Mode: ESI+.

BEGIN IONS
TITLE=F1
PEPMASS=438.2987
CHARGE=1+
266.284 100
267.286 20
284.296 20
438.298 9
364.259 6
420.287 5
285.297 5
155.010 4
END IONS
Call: Level 3: C21H44NO6P | [M+H]+ | LPE O-16:1 or isomer. The chain is known only by its carbons and double bonds. Compound class: ether lysophosphatidylethanolamine. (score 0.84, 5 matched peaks). RT 430 s.
Peaks:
- 155.010 = C3H8O5P+
- 266.284 = C18H36N+ loss of C3H9O6P
- 284.296 = C18H38NO+ loss of C3H7O5P
- 420.287 = C21H43NO5P+ loss of H2O
- 438.298 = precursor

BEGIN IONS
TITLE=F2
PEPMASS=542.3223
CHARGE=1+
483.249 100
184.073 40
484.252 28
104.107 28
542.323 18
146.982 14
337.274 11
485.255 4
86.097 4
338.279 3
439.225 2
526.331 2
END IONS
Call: Likely formula C26H50NO7P ([M+Na]+, ion C26H50NNaO7P+). Likely class: Glycerophospholipids. RT 407 s.
Peaks:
- 104.107 = C5H14NO+
- 146.982 = C2H5NaO4P+
- 337.274 = C21H37O3+
- 483.249 = C23H41NaO7P+ loss of C3H9N
- 542.323 = precursor

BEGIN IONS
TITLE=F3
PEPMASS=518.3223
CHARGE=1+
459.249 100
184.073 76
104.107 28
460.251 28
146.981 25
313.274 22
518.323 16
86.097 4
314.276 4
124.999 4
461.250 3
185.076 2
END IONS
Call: Tentative: LPC 16:0 (C24H50NO7P, [M+Na]+). The spectrum gives chain length, not branching or attachment site. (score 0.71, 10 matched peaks). RT 422 s.
Peaks:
- 86.097 = C5H12N+
- 104.107 = C5H14NO+
- 146.981 = C2H5NaO4P+
- 313.274 = C19H37O3+
- 459.249 = C21H41NaO7P+ loss of C3H9N
- 518.323 = precursor

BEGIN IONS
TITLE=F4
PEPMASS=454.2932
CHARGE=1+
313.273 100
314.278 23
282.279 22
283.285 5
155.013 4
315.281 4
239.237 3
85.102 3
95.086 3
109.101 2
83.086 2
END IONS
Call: LPE 16:0, C21H44NO7P, [M+H]+; lysophosphatidylethanolamine by its class-specific fragments. RT 418 s.
Peaks:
- 282.279 = C18H36NO+ loss of C3H9O6P
- 313.273 = C19H37O3+ loss of C2H8NO4P

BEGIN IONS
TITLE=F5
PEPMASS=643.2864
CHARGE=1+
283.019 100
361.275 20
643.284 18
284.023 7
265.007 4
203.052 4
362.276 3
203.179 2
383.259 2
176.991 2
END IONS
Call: [M+Na]+ of LPI 20:4, C29H49O12P. RT 387 s.
Peaks:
- 283.019 = C6H13NaO9P+
- 361.275 = C23H37O3+
- 643.284 = precursor

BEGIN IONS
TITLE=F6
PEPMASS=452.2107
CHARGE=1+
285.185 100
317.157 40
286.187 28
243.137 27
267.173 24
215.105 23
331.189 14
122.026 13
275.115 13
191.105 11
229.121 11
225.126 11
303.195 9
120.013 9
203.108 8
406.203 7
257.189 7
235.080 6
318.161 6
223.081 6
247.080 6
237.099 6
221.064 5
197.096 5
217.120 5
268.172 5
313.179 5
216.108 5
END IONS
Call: Likely formula C23H33NO6S ([M+H]+, ion C23H34NO6S+). RT 288 s.
Peaks:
- 122.026 = C3H8NO2S+
- 197.096 = C14H13O+
- 221.064 = C12H13O2S+
- 229.121 = C15H17O2+
- 235.080 = C13H15O2S+
- 243.137 = C16H19O2+
- 247.080 = C14H15O2S+
- 257.189 = C18H25O+ loss of C5H9NO5S
- 267.173 = C19H23O+ loss of C4H11NO5S
- 268.172 = C15H26NOS+ loss of C8H8O5
- 275.115 = C15H17NO4+•
- 285.185 = C19H25O2+ loss of C4H9NO4S
- 303.195 = C19H27O3+ loss of C4H7NO3S
- 313.179 = C20H25O3+ loss of C3H9NO3S
- 317.157 = C19H25O2S+ loss of C4H9NO4
- 331.189 = C20H27O4+ loss of C3H7NO2S
- 406.203 = C22H32NO4S+ loss of CH2O2

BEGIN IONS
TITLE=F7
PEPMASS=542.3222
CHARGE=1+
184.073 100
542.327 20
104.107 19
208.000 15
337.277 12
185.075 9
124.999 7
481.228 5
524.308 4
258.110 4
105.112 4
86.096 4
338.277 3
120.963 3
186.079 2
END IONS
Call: Level 3: LPC 20:5 | C28H48NO7P | [M+H]+. The chain is known only by its carbons and double bonds. RT 391 s.
Peaks:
- 104.107 = C5H14NO+
- 124.999 = C2H6O4P+
- 184.073 = C5H15NO4P+
- 208.000 = C5H7NO6P+
- 337.277 = C24H35N+•
- 542.327 = precursor

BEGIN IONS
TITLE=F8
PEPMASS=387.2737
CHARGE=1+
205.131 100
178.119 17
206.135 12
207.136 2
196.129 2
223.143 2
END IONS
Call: Composition C20H36N4NaO2+; not identified further. RT 242 s.
Peaks:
- 178.119 = C9H17NNaO+
- 205.131 = C10H18N2NaO+ loss of C10H18N2O

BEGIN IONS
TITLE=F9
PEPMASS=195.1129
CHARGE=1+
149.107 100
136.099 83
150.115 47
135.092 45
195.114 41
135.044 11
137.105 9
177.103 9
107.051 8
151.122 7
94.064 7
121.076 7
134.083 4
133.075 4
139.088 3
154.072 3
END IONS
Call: Likely formula C10H14N2O2 ([M+H]+, ion C10H15N2O2+). Likely class: Diazines. RT 152 s.
Peaks:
- 94.064 = C6H8N+ loss of C4H7NO2
- 121.076 = C7H9N2+ loss of C3H6O2
- 135.044 = C8H7O2+ loss of C2H8N2
- 135.092 = C8H11N2+ loss of C2H4O2
- 136.099 = C8H12N2+•
- 149.107 = C9H13N2+ loss of CH2O2
- 150.115 = C9H14N2+•
- 177.103 = C10H13N2O+ loss of H2O
- 195.114 = precursor

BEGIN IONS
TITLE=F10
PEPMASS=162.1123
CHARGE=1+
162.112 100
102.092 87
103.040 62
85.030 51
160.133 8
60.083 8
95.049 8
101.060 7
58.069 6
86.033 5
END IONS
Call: Composition C7H16NO3+; not identified further. RT 15 s.
Peaks:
- 95.049 = C6H7O+ loss of CH9NO2
- 101.060 = C5H9O2+ loss of C2H7NO
- 102.092 = C5H12NO+ loss of C2H4O2
- 103.040 = C4H7O3+ loss of C3H9N
- 162.112 = precursor

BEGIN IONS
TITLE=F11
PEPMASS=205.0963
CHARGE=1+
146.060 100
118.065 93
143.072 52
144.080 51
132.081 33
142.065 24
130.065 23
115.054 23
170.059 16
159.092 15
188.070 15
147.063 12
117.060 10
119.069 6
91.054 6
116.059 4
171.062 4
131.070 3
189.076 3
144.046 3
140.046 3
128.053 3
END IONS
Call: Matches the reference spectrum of Tryptophan. Formula C11H12N2O2, ion [M+H]+, structure c12ccccc1[nH]cc2CC(N)C(=O)O. Regioisomers cannot be ruled out by MS2. Class: Organoheterocyclic compounds > Indoles and derivatives. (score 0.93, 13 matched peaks). RT 50 s.
Peaks:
- 91.054 = C7H7+ loss of C4H6N2O2
- 115.054 = C9H7+ loss of C2H6N2O2
- 118.065 = C8H8N+ (*c1c[nH]c2ccccc12)
- 130.065 = C9H8N+ indolylmethyl (quinolinium)
- 132.081 = C9H10N+ (*Cc1c[nH]c2ccccc12)
- 142.065 = C10H8N+ loss of CH5NO2
- 143.072 = C10H9N+•
- 144.080 = C10H10N+ loss of CH3NO2
- 146.060 = C9H8NO+ loss of C2H5NO
- 159.092 = C10H11N2+ tryptophan immonium
- 170.059 = C11H8NO+ loss of H2O + NH3
- 188.070 = C11H10NO2+ loss of NH3

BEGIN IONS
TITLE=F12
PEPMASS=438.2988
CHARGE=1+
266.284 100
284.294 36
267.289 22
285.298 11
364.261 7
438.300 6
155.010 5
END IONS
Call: Likely formula C21H44NO6P ([M+H]+, ion C21H45NO6P+). RT 424 s.
Peaks:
- 155.010 = C3H8O5P+
- 266.284 = C18H36N+ loss of C3H9O6P
- 284.294 = C18H38NO+ loss of C3H7O5P
- 364.261 = C18H39NO4P+ loss of C3H6O2
- 438.300 = precursor

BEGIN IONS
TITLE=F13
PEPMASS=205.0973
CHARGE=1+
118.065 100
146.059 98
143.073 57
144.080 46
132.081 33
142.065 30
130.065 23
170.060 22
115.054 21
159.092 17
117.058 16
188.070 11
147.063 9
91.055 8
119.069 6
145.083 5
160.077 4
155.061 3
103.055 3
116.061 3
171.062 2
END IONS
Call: [M+H]+, C11H12N2O2, NC(Cc1c[nH]c2ccccc12)C(=O)O, Tryptophan [level 2]. Belongs to Organoheterocyclic compounds > Indoles and derivatives. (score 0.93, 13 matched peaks). RT 52 s.
Peaks:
- 91.055 = C7H7+ loss of C4H6N2O2
- 115.054 = C9H7+ loss of C2H6N2O2
- 117.058 = C8H7N+•
- 118.065 = C8H8N+ (*c1c[nH]c2ccccc12)
- 130.065 = C9H8N+ indolylmethyl (quinolinium)
- 132.081 = C9H10N+ (*Cc1c[nH]c2ccccc12)
- 142.065 = C10H8N+ loss of CH5NO2
- 143.073 = C10H9N+•
- 144.080 = C10H10N+ loss of CH3NO2
- 146.059 = C9H8NO+ loss of C2H5NO
- 159.092 = C10H11N2+ tryptophan immonium
- 170.060 = C11H8NO+ loss of H2O + NH3
- 188.070 = C11H10NO2+ loss of NH3

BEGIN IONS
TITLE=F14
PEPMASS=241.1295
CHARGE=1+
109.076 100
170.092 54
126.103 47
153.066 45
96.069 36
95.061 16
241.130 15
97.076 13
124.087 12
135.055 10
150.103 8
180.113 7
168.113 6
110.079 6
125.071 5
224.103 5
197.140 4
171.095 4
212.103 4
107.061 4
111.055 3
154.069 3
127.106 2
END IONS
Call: [M+H]+, C10H16N4O3, C(Cc1cncn1C)(NC(=O)CCN)C(=O)O, Anserine [level 2]. RT 12 s.
Peaks:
- 95.061 = C5H7N2+ (*Cc1cncn1C)
- 97.076 = C5H9N2+ (*Cc1cncn1C)
- 107.061 = C6H7N2+ loss of C4H10N2O3
- 109.076 = C6H9N2+ loss of C4H8N2O3
- 111.055 = C5H7N2O+ loss of C5H10N2O2
- 124.087 = C6H10N3+ loss of C4H7NO3
- 125.071 = C6H9N2O+ loss of C4H8N2O2
- 126.103 = C6H12N3+ loss of C4H5NO3
- 135.055 = C7H7N2O+ loss of C3H10N2O2
- 150.103 = C8H12N3+ loss of C2H5NO3
- 153.066 = C7H9N2O2+ (*C(Cc1cncn1C)C(=O)O)
- 168.113 = C8H14N3O+ loss of C2H3NO2
- 170.092 = C7H12N3O2+ (*NC(Cc1cncn1C)C(=O)O)
- 180.113 = C9H14N3O+ loss of CH3NO2
- 197.140 = C9H17N4O+ loss of CO2
- 212.103 = C9H14N3O3+ loss of CH3N
- 224.103 = C10H14N3O3+ loss of NH3
- 241.130 = precursor

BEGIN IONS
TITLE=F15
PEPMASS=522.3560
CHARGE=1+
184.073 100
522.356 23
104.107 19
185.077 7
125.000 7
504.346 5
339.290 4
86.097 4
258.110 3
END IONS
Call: [M+H]+ of LPC 18:1, C26H52NO7P (rule-based lipid annotation). The chain is known only by its carbons and double bonds. RT 429 s.
Peaks:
- 104.107 = C5H14NO+
- 125.000 = C2H6O4P+
- 184.073 = C5H15NO4P+
- 339.290 = C21H39O3+ loss of C5H14NO4P
- 504.346 = C26H51NO6P+ loss of H2O
- 522.356 = precursor

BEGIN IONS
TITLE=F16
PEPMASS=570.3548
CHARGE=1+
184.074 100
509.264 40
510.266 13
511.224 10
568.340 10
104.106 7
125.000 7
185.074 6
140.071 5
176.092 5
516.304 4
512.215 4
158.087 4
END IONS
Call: Level 3: LPC 22:5 | C30H52NO7P | [M+H]+. RT 423 s.
Peaks:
- 125.000 = C2H6O4P+
- 140.071 = C7H10NO2+
- 176.092 = C7H14NO4+
- 184.074 = C5H15NO4P+

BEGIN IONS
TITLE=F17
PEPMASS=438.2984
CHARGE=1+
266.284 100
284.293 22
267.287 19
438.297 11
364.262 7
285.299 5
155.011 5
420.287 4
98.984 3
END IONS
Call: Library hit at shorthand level: LPE O-16:1 | C21H44NO6P | [M+H]+. The chain is known only by its carbons and double bonds. Compound class: ether lysophosphatidylethanolamine. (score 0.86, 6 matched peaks). RT 427 s.
Peaks:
- 98.984 = H4O4P+
- 155.011 = C3H8O5P+
- 266.284 = C18H36N+ loss of C3H9O6P
- 364.262 = C18H39NO4P+ loss of C3H6O2
- 420.287 = C21H43NO5P+ loss of H2O
- 438.297 = precursor

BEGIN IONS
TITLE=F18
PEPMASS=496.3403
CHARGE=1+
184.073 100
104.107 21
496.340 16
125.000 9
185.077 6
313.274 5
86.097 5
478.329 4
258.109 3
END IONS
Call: lysophosphatidylcholine; LPC 16:0; C24H50NO7P; [M+H]+. RT 421 s.
Peaks:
- 86.097 = C5H12N+
- 104.107 = C5H14NO+
- 125.000 = C2H6O4P+
- 184.073 = C5H15NO4P+
- 313.274 = C19H37O3+ loss of C5H14NO4P
- 496.340 = precursor

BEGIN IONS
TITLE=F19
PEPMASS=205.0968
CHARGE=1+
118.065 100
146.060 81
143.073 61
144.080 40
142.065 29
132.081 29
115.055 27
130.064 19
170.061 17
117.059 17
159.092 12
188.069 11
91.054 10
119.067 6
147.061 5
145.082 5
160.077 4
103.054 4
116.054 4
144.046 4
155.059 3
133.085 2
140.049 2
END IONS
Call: [M+H]+, C11H12N2O2, NC(Cc1c[nH]c2ccccc12)C(=O)O, Tryptophan [level 2]. Compound class: Organoheterocyclic compounds / Indoles and derivatives. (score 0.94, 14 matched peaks). RT 56 s.
Peaks:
- 91.054 = C7H7+ loss of C4H6N2O2
- 115.055 = C9H7+ loss of C2H6N2O2
- 118.065 = C8H8N+ (*c1c[nH]c2ccccc12)
- 130.064 = C9H8N+ indolylmethyl (quinolinium)
- 132.081 = C9H10N+ (*Cc1c[nH]c2ccccc12)
- 142.065 = C10H8N+ loss of CH5NO2
- 143.073 = C10H9N+•
- 144.080 = C10H10N+ loss of CH3NO2
- 146.060 = C9H8NO+ loss of C2H5NO
- 159.092 = C10H11N2+ tryptophan immonium
- 170.061 = C11H8NO+ loss of H2O + NH3

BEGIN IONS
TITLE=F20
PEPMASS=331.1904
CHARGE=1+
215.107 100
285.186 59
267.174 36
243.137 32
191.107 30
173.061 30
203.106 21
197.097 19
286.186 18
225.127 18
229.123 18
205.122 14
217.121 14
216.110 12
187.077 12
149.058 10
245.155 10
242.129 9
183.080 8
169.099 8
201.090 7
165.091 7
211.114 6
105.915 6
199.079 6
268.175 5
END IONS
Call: [M+H]+ of C20H26O4. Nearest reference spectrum carnosol, CC(C)c1cc2c(c(O)c1O)C13CCCC(C)(C)C1CC2OC3=O; the fit is partial, so an isomer is as likely. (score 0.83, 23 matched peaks). RT 397 s.
Peaks:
- 165.091 = C10H13O2+ loss of C10H14O2
- 173.061 = C11H9O2+ loss of C9H18O2
- 183.080 = C13H11O+ loss of C7H16O3
- 191.107 = C12H15O2+ loss of C8H12O2
- 197.097 = C14H13O+ loss of C6H14O3
- 201.090 = C13H13O2+ loss of C7H14O2
- 203.106 = C13H15O2+ loss of C7H12O2
- 205.122 = C13H17O2+ loss of C7H10O2
- 215.107 = C14H15O2+ loss of C6H12O2
- 217.121 = C14H17O2+ loss of C6H10O2
- 225.127 = C16H17O+ loss of C4H10O3
- 229.123 = C15H17O2+ loss of C5H10O2
- 243.137 = C16H19O2+ loss of C4H8O2
- 245.155 = C16H21O2+ loss of C4H6O2
- 267.174 = C19H23O+ loss of CH2O2 + H2O
- 285.186 = C19H25O2+ loss of CH2O2

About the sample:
Source given for the study: food metagenome
Instrument: maXis
Sample: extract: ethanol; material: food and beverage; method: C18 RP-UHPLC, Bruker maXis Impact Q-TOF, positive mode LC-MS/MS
Project: Global Foodomics dataset 3500
Repository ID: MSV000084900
